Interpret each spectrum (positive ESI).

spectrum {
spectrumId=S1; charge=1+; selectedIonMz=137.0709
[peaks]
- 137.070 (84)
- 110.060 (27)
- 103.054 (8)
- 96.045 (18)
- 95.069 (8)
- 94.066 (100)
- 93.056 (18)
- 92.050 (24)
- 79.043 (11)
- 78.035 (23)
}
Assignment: 1-Methylnicotinamide, C7H9N2O, [M]+, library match (level 2). SMILES c1cc(C(N)=O)c[n+](C)c1. Belongs to Organoheterocyclic compounds > Pyridines and derivatives. Retention 0.3 min.
Assigned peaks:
  m/z 78.035 C5H4N+
  m/z 92.050 C6H6N+
  m/z 94.066 C6H8N+
  m/z 96.045 C5H6NO+
  m/z 110.060 C6H8NO+
  m/z 137.070 C7H9N2O+ (precursor)

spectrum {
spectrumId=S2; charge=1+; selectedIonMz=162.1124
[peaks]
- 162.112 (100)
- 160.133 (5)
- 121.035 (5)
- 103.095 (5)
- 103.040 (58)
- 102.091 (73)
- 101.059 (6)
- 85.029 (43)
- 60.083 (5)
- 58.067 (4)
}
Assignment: Level 3: C7H15NO3 | [M+H]+ | Carnitine or isomer | C[N+](C)(C)CC(O)CC(=O)[O-]. Class: Organic nitrogen compounds / Organonitrogen compounds. Retention 0.3 min.
Assigned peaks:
  m/z 58.067 C3H8N+
  m/z 85.029 C4H5O2+
  m/z 102.091 C5H12NO+
  m/z 103.040 C4H7O3+
  m/z 162.112 C7H16NO3+ (precursor)

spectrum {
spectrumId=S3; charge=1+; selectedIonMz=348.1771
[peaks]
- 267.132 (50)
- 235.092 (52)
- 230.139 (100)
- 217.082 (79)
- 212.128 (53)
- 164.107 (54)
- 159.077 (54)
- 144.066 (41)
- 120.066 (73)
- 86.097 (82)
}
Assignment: C14H26N3O7+; most likely C14H25N3O7 as [M+H]+. No structure assigned. Confidence 0.96. Retention 0.5 min.
Assigned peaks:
  m/z 86.097 C5H12N+
  m/z 120.066 C4H10NO3+
  m/z 144.066 C6H10NO3+
  m/z 159.077 C6H11N2O3+
  m/z 164.107 C10H14NO+
  m/z 212.128 C11H18NO3+
  m/z 217.082 C8H13N2O5+
  m/z 230.139 C11H20NO4+
  m/z 235.092 C8H15N2O6+

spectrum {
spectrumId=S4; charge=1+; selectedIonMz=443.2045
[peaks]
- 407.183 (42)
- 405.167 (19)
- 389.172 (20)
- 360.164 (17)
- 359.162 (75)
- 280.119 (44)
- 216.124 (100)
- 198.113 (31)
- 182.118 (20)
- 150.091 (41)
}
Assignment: C20H31N2O9+; most likely C20H30N2O9 as [M+H]+. No structure assigned. Class: Carboxylic acids and derivatives. Confidence 0.98. Retention 0.6 min.
Assigned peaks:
  m/z 150.091 C9H12NO+
  m/z 182.118 C10H16NO2+
  m/z 198.113 C10H16NO3+
  m/z 216.124 C10H18NO4+
  m/z 280.119 C14H18NO5+
  m/z 359.162 C19H23N2O5+
  m/z 389.172 C20H25N2O6+
  m/z 407.183 C20H27N2O7+
Candidates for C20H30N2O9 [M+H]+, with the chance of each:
  CC(C)C(NCC1(O)OCC(O)C(O)C1O)C(=O)NC(Cc1ccc(O)cc1)C(=O)O (0.19)
  CC(C)C(NCC(=O)C(O)C(O)C(O)CO)C(=O)NC(Cc1ccc(O)cc1)C(=O)O (in silico) (0.05)
  none of these (0.76)

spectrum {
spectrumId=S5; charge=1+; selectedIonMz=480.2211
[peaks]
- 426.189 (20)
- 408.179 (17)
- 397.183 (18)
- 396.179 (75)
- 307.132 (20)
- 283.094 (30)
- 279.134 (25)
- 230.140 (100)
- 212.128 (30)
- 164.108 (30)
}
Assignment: C19H34N3O11+; most likely C19H33N3O11 as [M+H]+. No structure assigned. Confidence 0.91. Retention 0.7 min.
Assigned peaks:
  m/z 164.108 C10H14NO+
  m/z 212.128 C11H18NO3+
  m/z 230.140 C11H20NO4+
  m/z 396.179 C18H26N3O7+
  m/z 408.179 C19H26N3O7+
  m/z 426.189 C19H28N3O8+

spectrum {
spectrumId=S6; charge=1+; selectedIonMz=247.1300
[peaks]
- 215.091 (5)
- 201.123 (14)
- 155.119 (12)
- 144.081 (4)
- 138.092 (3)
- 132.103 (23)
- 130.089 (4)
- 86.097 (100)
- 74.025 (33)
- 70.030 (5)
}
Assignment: C10H19N2O5+; most likely C10H18N2O5 as [M+H]+. No structure assigned. Confidence 0.99. Retention 0.8 min.
Assigned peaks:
  m/z 70.030 C3H4NO+
  m/z 74.025 C2H4NO2+
  m/z 86.097 C5H12N+
  m/z 132.103 C6H14NO2+
  m/z 155.119 C8H15N2O+
  m/z 201.123 C9H17N2O3+
Candidates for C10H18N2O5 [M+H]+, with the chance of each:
  beta-Aspartylleucine, CC(C)CC(NC(=O)CC(N)C(=O)O)C(=O)O (0.45)
  none of these (0.55)

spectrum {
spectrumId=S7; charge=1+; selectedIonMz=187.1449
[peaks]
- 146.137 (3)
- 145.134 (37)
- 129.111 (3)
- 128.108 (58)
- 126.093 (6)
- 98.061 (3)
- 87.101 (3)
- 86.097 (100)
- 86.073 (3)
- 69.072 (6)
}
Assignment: N-(5-acetamidopentyl)acetamide, C9H18N2O2, [M+H]+, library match (level 2). SMILES CC(=O)NCCCCCNC(C)=O Isomers are not excluded. Class: Organic acids and derivatives / Carboxylic acids and derivatives. Retention 0.8 min.
Assigned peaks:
  m/z 86.097 C5H12N+
  m/z 128.108 C7H14NO+
  m/z 145.134 C7H17N2O+

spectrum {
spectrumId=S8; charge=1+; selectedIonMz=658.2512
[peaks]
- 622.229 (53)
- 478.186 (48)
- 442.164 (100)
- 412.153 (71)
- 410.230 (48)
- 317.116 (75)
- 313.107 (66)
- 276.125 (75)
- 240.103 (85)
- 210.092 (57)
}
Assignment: C28H40N3O15+; most likely C28H39N3O15 as [M+H]+. No structure assigned. Confidence 0.91. Retention 0.9 min.
Assigned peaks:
  m/z 210.092 C14H12NO+
  m/z 240.103 C15H14NO2+
  m/z 276.125 C15H18NO4+
  m/z 622.229 C28H36N3O13+

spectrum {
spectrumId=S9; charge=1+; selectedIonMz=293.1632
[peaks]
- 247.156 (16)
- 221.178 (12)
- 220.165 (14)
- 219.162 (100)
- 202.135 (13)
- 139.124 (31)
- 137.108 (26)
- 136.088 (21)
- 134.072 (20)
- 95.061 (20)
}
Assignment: Ion formula C14H21N4O3+; adduct and structure open. Class: Carboxylic acids and derivatives. Confidence 0.99. Retention 1.0 min.
Assigned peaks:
  m/z 95.061 C5H7N2+
  m/z 134.072 C7H8N3+
  m/z 136.088 C7H10N3+
  m/z 137.108 C8H13N2+
  m/z 139.124 C8H15N2+
  m/z 202.135 C12H16N3+
  m/z 219.162 C12H19N4+
  m/z 221.178 C12H21N4+
  m/z 247.156 C13H19N4O+
Candidates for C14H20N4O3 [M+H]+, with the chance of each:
  CC(C)CC1NC=CN(C(Cc2cnc[nH]2)C(=O)O)C1=O (in silico) (0.10)
  none of these (0.90)

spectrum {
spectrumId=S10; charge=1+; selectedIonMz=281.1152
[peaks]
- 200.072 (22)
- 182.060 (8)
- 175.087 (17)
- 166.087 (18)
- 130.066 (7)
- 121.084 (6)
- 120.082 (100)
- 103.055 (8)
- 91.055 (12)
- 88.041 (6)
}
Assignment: Putatively Asp-Phe (C13H16N2O5, [M+H]+): NC(CC(=O)O)C(O)=NC(Cc1ccccc1)C(=O)O No standard was run, so an isomer is possible. (Organic acids and derivatives > Carboxylic acids and derivatives). Retention 1.0 min.
Assigned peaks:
  m/z 88.041 C3H6NO2+
  m/z 91.055 C7H7+ benzyl/tropylium
  m/z 103.055 C8H7+
  m/z 120.082 C8H10N+ phenylalanine immonium
  m/z 130.066 C9H8N+
  m/z 166.087 C9H12NO2+
  m/z 175.087 C10H11N2O+
  m/z 182.060 C12H8NO+
  m/z 200.072 C12H10NO2+

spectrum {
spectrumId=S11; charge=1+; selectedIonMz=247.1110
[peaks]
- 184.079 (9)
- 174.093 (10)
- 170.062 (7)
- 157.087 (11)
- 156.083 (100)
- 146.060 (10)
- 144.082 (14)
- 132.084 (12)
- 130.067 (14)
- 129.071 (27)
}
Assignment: C13H15N2O3+; most likely C13H14N2O3 as [M+H]+. No structure assigned. Confidence 0.98. Retention 1.5 min.
Assigned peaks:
  m/z 129.071 C10H9+
  m/z 130.067 C9H8N+
  m/z 144.082 C10H10N+
  m/z 146.060 C9H8NO+
  m/z 156.083 C11H10N+
  m/z 170.062 C11H8NO+
  m/z 174.093 C11H12NO+
  m/z 184.079 C12H10NO+
Candidates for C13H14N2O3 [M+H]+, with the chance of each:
  O=C(O)C1Cc2c([nH]c3ccccc23)C(CO)N1 (0.38)
  3-(2-acetyl-1H-indol-3-yl)-2-aminopropanoic acid, CC(=O)c1[nH]c2ccccc2c1CC(N)C(=O)O (0.04)
  3-(3-acetylindol-3-yl)-2-aminopropanoic acid, CC(=O)C1(CC(N)C(=O)O)C=Nc2ccccc21 (0.03)
  none of these (0.55)

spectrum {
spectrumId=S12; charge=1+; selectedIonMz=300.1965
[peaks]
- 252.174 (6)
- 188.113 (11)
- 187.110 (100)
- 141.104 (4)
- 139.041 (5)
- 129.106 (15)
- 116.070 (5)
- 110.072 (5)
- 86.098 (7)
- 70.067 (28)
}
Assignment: C14H26N3O4+; most likely C14H25N3O4 as [M+H]+. No structure assigned. Confidence 0.97. Retention 1.7 min.
Assigned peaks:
  m/z 70.067 C4H8N+
  m/z 86.098 C5H12N+
  m/z 110.072 C5H8N3+
  m/z 116.070 C5H10NO2+
  m/z 139.041 C7H7O3+
  m/z 187.110 C8H15N2O3+
  m/z 252.174 C13H22N3O2+

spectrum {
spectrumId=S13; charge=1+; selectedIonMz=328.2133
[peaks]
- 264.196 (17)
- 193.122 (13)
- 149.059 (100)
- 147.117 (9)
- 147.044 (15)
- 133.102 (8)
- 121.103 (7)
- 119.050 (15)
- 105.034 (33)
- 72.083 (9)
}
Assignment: Ion formula C17H30NO5+; adduct and structure open. Confidence 0.93. Retention 5.5 min.
Assigned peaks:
  m/z 72.083 C4H10N+
  m/z 105.034 C7H5O+
  m/z 119.050 C8H7O+
  m/z 121.103 C9H13+
  m/z 133.102 C10H13+
  m/z 147.044 C9H7O2+
  m/z 147.117 C11H15+
  m/z 149.059 C9H9O2+
  m/z 193.122 C12H17O2+
  m/z 264.196 C16H26NO2+

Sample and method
Sample origin: Homo sapiens
MS platform: maXis
Preparation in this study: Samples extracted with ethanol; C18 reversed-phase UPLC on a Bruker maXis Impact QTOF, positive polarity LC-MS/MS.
Clinical group: healthy late preterm infant
Material: feces
Method: C18 RP-UPLC maXis Impact positive mode
Keywords: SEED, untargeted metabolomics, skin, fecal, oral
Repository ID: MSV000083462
